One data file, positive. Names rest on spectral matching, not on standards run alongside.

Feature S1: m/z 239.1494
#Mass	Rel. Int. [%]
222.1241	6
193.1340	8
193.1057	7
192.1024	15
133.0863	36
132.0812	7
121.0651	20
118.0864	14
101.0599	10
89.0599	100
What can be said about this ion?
Fragment formulas: 133.0863 C6H13O3+, 121.0651 C8H9O+, 89.0599 C4H9O2+. Composition C10H23O6+; not identified further. Possibly formed in the source. Observed at 60 s.

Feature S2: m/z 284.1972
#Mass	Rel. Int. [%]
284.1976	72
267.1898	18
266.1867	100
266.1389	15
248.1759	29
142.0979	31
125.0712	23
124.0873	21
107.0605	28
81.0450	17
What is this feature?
Fragment formulas: 266.1867 C14H24N3O2+, 142.0979 C6H12N3O+. C14H26N3O3+; most likely C14H25N3O3 as [M+H]+. No structure assigned. Observed at 45 s.
Ranked candidates for C14H25N3O3 [M+H]+: CCCCCC(O)CC(=O)NC(CO)Cc1cnc[nH]1 (in silico) 0.06; O=C(CCCCCCCO)NC(CO)Cc1cnc[nH]1 (in silico) 0.03; CCC(O)CCCCC(=O)NC(CO)Cc1cnc[nH]1 (in silico) 0.03; none of these 0.88

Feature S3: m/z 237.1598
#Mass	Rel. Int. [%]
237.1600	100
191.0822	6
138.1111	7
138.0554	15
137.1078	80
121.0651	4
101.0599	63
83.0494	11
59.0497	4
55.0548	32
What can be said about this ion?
Main product ions: 137.1078 C8H13N2+, 101.0599 C5H9O2+, 55.0548 C4H7+. Composition C13H21N2O2+; not identified further. Observed at 56 s.

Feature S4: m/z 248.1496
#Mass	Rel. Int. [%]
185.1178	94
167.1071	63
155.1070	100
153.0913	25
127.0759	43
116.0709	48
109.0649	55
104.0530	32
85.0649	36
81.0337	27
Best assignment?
Fragments: 185.1178 C10H17O3+, 167.1071 C10H15O2+, 155.1070 C9H15O2+, 127.0759 C7H11O2+, 109.0649 C7H9O+, 85.0649 C5H9O+. Best ion formula, uncertain: C11H22NO5+. Observed at 48 s.

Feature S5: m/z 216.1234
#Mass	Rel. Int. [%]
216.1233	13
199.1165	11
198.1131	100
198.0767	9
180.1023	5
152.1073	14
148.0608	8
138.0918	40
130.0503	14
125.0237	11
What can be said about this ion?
Fragments: 198.1131 C10H16NO3+, 138.0918 C8H12NO+. C10H18NO4+; most likely C10H17NO4 as [M+H]+. No structure assigned. Observed at 47 s.
Ranked candidates for C10H17NO4 [M+H]+: 2-(cyclopentylamino)pentanedioic acid, O=C(O)CCC(NC1CCCC1)C(=O)O 0.19; none of these 0.81

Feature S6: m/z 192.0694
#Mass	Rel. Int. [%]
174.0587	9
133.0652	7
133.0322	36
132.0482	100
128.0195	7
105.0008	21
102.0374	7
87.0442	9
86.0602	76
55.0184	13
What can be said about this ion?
Peaks explained: 132.0482 C5H10NOS+, 86.0602 C4H8NO+. Composition C7H14NO3S+; not identified further. Observed at 52 s.

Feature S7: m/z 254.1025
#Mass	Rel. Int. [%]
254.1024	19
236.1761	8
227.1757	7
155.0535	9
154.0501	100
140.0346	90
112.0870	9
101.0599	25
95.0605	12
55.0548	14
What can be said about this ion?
Main product ions: 154.0501 C7H8NO3+, 140.0346 C6H6NO3+, 101.0599 C5H9O2+, 55.0548 C4H7+. Composition C12H16NO5+; not identified further. Observed at 74 s.

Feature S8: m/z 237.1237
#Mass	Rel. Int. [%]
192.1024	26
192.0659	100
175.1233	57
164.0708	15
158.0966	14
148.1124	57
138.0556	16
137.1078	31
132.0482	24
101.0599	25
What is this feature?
Fragment formulas: 192.0659 C10H10NO3+, 175.1233 C11H15N2+, 148.1124 C10H14N+. Composition C12H17N2O3+; not identified further. Observed at 51 s.
Ranked candidates for C12H18N2O4 [M+H-H2O]+: pyrraline, NC(CCCCn1c(C=O)ccc1CO)C(=O)O 0.15; none of these 0.85

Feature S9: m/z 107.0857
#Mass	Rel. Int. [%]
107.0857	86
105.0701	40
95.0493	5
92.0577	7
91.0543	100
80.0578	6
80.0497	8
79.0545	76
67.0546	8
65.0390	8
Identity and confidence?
Peaks explained: 91.0543 C7H7+, 79.0545 C6H7+, 67.0546 C5H7+. Composition C8H11+; not identified further. Observed at 57 s.

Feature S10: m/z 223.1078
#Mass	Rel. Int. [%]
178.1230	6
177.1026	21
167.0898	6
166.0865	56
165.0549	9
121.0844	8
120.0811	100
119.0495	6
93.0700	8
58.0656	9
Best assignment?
Fragment formulas: 177.1026 C10H13N2O+, 166.0865 C9H12NO2+, 165.0549 C9H9O3+, 120.0811 C8H10N+. Level 2: Glycyl-L-phenylalanine | C11H14N2O3 | [M+H]+ | NCC(=O)NC(Cc1ccccc1)C(=O)O. Observed at 60 s.

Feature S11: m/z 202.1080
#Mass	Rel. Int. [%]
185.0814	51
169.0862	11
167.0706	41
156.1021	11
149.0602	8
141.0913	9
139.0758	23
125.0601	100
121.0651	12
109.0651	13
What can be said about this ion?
Assigned ions: 185.0814 C9H13O4+, 167.0706 C9H11O3+, 139.0758 C8H11O2+, 125.0601 C7H9O2+. Composition C9H16NO4+; not identified further. Observed at 62 s.

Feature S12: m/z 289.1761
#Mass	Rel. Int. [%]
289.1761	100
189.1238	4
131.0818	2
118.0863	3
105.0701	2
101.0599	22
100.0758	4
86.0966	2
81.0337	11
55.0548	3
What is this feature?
Peaks explained: 101.0599 C5H9O2+, 81.0337 C5H5O+. Composition C13H25N2O5+; not identified further. Observed at 53 s.

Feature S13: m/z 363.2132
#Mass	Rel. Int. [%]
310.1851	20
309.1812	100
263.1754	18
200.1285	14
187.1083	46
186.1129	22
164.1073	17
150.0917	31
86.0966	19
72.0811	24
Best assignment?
Fragment formulas: 309.1812 C16H25N2O4+, 187.1083 C8H15N2O3+, 150.0917 C9H12NO+, 72.0811 C4H10N+. C16H31N2O7+; most likely C16H30N2O7 as [M+H]+. No structure assigned. Observed at 71 s.

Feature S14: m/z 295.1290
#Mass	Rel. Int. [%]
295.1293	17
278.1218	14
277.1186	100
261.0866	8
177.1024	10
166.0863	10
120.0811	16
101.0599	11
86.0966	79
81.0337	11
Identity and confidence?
Main product ions: 277.1186 C14H17N2O4+, 177.1024 C10H13N2O+, 120.0811 C8H10N+, 101.0599 C5H9O2+, 86.0966 C5H12N+, 81.0337 C5H5O+. C14H19N2O5+; most likely C14H18N2O5 as [M+H]+. No structure assigned. Observed at 73 s.
Ranked candidates for C14H18N2O5 [M+H]+: Glutamylphenylalanine, NC(CCC(=O)NC(Cc1ccccc1)C(=O)O)C(=O)O 0.16; 4-amino-4-[(1-carboxy-2-phenylethyl)carbamoyl]butanoic acid, NC(CCC(=O)O)C(=O)NC(Cc1ccccc1)C(=O)O 0.04; none of these 0.80

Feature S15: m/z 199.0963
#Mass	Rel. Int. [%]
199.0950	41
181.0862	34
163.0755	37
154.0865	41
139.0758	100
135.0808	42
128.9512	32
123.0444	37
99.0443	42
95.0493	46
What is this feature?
Composition C10H15O4+; not identified further. Observed at 52 s.
Ranked candidates for C10H14O4 [M+H]+: 1-(2-methyl-5-oxooxolan-2-yl)pentane-1,4-dione, CC(=O)CCC(=O)C1(C)CCC(=O)O1 0.15; none of these 0.85

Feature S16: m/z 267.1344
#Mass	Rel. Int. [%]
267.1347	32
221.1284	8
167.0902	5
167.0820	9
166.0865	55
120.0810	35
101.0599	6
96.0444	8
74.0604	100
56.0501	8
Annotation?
Peaks explained: 166.0865 C9H12NO2+, 120.0810 C8H10N+, 74.0604 C3H8NO+, 56.0501 C3H6N+. [M+H]+, C13H18N2O4, CC(O)C(N)C(=O)NC(Cc1ccccc1)C(=O)O, H-Thr-Phe-OH [level 2]. Observed at 67 s.

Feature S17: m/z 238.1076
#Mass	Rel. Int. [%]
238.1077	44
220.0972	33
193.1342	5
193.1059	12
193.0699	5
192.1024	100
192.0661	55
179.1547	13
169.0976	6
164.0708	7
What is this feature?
Fragment formulas: 192.1024 C11H14NO2+, 192.0661 C10H10NO3+. C12H16NO4+; most likely C12H15NO4 as [M+H]+. No structure assigned. Observed at 45 s.

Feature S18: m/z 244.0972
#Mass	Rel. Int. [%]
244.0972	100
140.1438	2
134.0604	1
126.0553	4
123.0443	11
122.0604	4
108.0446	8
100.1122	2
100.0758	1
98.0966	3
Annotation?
Peaks explained: 123.0443 C7H7O2+, 122.0604 C7H8NO+, 108.0446 C6H6NO+. C14H14NO3+; most likely C14H13NO3 as [M+H]+. No structure assigned. Observed at 49 s.

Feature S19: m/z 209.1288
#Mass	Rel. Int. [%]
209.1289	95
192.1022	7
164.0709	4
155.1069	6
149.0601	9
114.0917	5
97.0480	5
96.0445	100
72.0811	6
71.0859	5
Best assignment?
Fragments: 192.1022 C11H14NO2+, 155.1069 C9H15O2+, 149.0601 C9H9O2+, 114.0917 C6H12NO+, 96.0445 C5H6NO+, 72.0811 C4H10N+. Composition C11H17N2O2+; not identified further. Observed at 63 s.

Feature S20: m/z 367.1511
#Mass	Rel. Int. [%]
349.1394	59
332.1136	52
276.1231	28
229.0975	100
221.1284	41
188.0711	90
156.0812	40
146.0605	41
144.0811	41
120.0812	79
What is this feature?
Assigned ions: 229.0975 C13H13N2O2+, 188.0711 C11H10NO2+. C17H23N2O7+; most likely C17H22N2O7 as [M+H]+. No structure assigned. Observed at 59 s.
Ranked candidates for C17H22N2O7 [M+H]+: 1-beta-D-Glucopyranosyl-L-tryptophan, NC(Cc1cn(C2OC(CO)C(O)C(O)C2O)c2ccccc12)C(=O)O 0.09; Tryptophan 2-C-mannoside, NC(Cc1c(C2OC(CO)C(O)C(O)C2O)[nH]c2ccccc12)C(=O)O 0.06; none of these 0.85

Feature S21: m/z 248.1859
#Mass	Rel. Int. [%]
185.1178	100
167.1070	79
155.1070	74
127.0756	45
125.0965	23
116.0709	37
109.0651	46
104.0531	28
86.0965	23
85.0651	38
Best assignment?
Fragment formulas: 185.1178 C10H17O3+, 167.1070 C10H15O2+. Composition C12H26NO4+; not identified further. Observed at 46 s.

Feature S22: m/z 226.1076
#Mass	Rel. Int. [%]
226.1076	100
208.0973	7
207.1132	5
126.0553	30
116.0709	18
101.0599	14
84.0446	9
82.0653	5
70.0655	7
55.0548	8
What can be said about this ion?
Fragments: 126.0553 C6H8NO2+, 116.0709 C5H10NO2+, 101.0599 C5H9O2+. Composition C11H16NO4+; not identified further. Observed at 45 s.

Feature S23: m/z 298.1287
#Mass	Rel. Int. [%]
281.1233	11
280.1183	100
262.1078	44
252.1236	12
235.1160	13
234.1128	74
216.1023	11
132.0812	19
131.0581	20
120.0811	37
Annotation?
C14H20NO6+; most likely C14H19NO6 as [M+H]+. No structure assigned. Class: Carboxylic acids and derivatives. Observed at 45 s.
Ranked candidates for C14H19NO6 [M+H]+: O=C(O)C(Cc1ccccc1)NCC1(O)OCC(O)C1O 0.24; O=C(O)C(Cc1ccccc1)NCC(=O)C(O)C(O)CO 0.19; none of these 0.57

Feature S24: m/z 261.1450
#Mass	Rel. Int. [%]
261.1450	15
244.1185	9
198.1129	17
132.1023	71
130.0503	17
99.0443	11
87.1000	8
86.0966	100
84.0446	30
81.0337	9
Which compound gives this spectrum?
Peaks explained: 244.1185 C11H18NO5+, 198.1129 C10H16NO3+, 132.1023 C6H14NO2+, 130.0503 C5H8NO3+, 86.0966 C5H12N+, 84.0446 C4H6NO+. Tentative: gamma-Glutamylleucine (C11H20N2O5, [M+H]+), N(=C(O)CCC(N)C(=O)O)C(CC(C)C)C(=O)O, or a close isomer. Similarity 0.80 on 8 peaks. Observed at 64 s.

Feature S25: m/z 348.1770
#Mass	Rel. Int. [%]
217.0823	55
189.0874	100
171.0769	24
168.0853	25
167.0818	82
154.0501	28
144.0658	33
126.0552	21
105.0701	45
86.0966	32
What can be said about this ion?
Fragments: 217.0823 C8H13N2O5+, 189.0874 C7H13N2O4+, 167.0818 C8H11N2O2+. C14H26N3O7+; most likely C14H25N3O7 as [M+H]+. No structure assigned. Observed at 60 s.

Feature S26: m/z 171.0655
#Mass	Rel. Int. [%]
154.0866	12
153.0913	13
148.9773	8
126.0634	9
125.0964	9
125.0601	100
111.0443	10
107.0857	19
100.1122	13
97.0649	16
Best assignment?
Assigned ions: 125.0601 C7H9O2+, 111.0443 C6H7O2+, 97.0649 C6H9O+. C8H11O4+; most likely C8H10O4 as [M+H]+. No structure assigned. Observed at 75 s.

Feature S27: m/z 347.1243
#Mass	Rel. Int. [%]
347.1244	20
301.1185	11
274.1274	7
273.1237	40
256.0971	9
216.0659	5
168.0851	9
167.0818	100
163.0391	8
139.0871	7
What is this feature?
Main product ions: 301.1185 C16H17N2O4+, 273.1237 C15H17N2O3+, 167.0818 C8H11N2O2+. C17H19N2O6+; most likely C17H18N2O6 as [M+H]+. No structure assigned. Observed at 73 s.

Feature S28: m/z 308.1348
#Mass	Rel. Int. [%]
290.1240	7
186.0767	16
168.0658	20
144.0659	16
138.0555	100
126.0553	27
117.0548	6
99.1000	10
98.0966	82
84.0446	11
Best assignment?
Fragments: 168.0658 C8H10NO3+, 138.0555 C7H8NO2+, 126.0553 C6H8NO2+, 98.0966 C6H12N+. C12H22NO8+; most likely C12H21NO8 as [M+H]+. No structure assigned. Observed at 49 s.

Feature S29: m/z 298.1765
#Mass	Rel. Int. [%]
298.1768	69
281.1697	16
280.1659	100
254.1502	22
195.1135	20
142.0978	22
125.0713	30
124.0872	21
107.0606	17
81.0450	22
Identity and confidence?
Assigned ions: 280.1659 C14H22N3O3+, 254.1502 C12H20N3O3+, 142.0978 C6H12N3O+, 125.0713 C6H9N2O+, 124.0872 C6H10N3+, 81.0450 C4H5N2+. C14H24N3O4+; most likely C14H23N3O4 as [M+H]+. No structure assigned. Observed at 50 s.
Ranked candidates for C14H23N3O4 [M+H]+: O=C(O)CCCCCCC(=O)NC(CO)Cc1cnc[nH]1 (in silico) 0.20; none of these 0.80

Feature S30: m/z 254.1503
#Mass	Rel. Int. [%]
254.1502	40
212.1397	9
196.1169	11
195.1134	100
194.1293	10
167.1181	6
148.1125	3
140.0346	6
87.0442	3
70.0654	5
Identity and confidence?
Fragment formulas: 212.1397 C10H18N3O2+, 195.1134 C10H15N2O2+, 194.1293 C10H16N3O+. Composition C12H20N3O3+; not identified further. Class: Carboxylic acids and derivatives. Observed at 48 s.

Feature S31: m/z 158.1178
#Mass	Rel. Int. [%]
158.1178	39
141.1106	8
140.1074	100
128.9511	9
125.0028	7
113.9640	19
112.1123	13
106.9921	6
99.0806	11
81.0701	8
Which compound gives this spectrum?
Peaks explained: 140.1074 C8H14NO+, 112.1123 C7H14N+, 99.0806 C6H11O+. Composition C8H16NO2+; not identified further. Observed at 66 s.

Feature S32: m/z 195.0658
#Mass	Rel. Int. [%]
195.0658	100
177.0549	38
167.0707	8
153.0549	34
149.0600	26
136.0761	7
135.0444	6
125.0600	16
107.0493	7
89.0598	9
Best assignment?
Peaks explained: 177.0549 C10H9O3+, 153.0549 C8H9O3+, 149.0600 C9H9O2+. C10H11O4+; most likely C10H10O4 as [M+H]+. No structure assigned. Observed at 67 s.

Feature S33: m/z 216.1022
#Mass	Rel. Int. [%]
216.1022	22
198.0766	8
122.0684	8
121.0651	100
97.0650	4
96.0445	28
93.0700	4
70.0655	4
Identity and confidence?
Fragments: 121.0651 C8H9O+, 96.0445 C5H6NO+. Composition C13H14NO2+; not identified further. Observed at 53 s.

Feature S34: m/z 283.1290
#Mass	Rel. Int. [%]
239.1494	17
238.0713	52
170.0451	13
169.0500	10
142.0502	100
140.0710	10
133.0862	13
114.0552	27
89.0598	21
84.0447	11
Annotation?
Assigned ions: 238.0713 C11H12NO5+, 142.0502 C6H8NO3+, 114.0552 C5H8NO2+. Composition C13H19N2O5+; not identified further. Observed at 67 s.

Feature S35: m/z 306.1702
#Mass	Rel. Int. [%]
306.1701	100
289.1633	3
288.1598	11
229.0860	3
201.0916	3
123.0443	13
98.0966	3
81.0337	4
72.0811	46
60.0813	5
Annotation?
Assigned ions: 288.1598 C17H22NO3+, 123.0443 C7H7O2+, 72.0811 C4H10N+. Best ion formula, uncertain: C17H24NO4+. Observed at 56 s.

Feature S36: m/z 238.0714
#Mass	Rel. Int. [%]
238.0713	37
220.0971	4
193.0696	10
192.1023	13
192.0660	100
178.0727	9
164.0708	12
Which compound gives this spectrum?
Fragment formulas: 192.0660 C10H10NO3+, 164.0708 C9H10NO2+. C11H12NO5+; most likely C11H11NO5 as [M+H]+. No structure assigned. Observed at 47 s.

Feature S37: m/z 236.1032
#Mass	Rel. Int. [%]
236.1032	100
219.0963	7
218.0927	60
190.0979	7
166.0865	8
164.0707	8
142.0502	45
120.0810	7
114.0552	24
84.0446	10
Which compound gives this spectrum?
Assigned ions: 218.0927 C11H12N3O2+, 142.0502 C6H8NO3+. C11H14N3O3+; most likely C11H13N3O3 as [M+H]+. No structure assigned. Observed at 66 s.
Ranked candidates for C11H13N3O3 [M+H]+: 4-[(2-oxo-1,3-dihydrobenzimidazol-5-yl)amino]butanoic acid, O=C(O)CCCNc1ccc2[nH]c(=O)[nH]c2c1 0.17; none of these 0.83

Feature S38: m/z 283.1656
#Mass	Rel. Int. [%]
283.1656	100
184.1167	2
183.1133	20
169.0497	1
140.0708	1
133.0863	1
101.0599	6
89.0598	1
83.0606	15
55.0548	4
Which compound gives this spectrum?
Fragments: 183.1133 C9H15N2O2+, 101.0599 C5H9O2+, 83.0606 C4H7N2+. Best ion formula, uncertain: C14H23N2O4+. Observed at 72 s.
Ranked candidates for C14H23N2O4 [M]+: Cc1n(CCCCC(=O)O)cc[n+]1CCCCC(=O)O (in silico) 0.16; none of these 0.84

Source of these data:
Organism: Homo sapiens
Mass spectrometer: Q Exactive
Study design: Untargeted LC-MS metabolomics of human stool samples from an Alzheimer's disease research center cohort.
Material: stool
Data set: U19 Stanford ADRC Samples
Tags: metabolomics, stool samples
MassIVE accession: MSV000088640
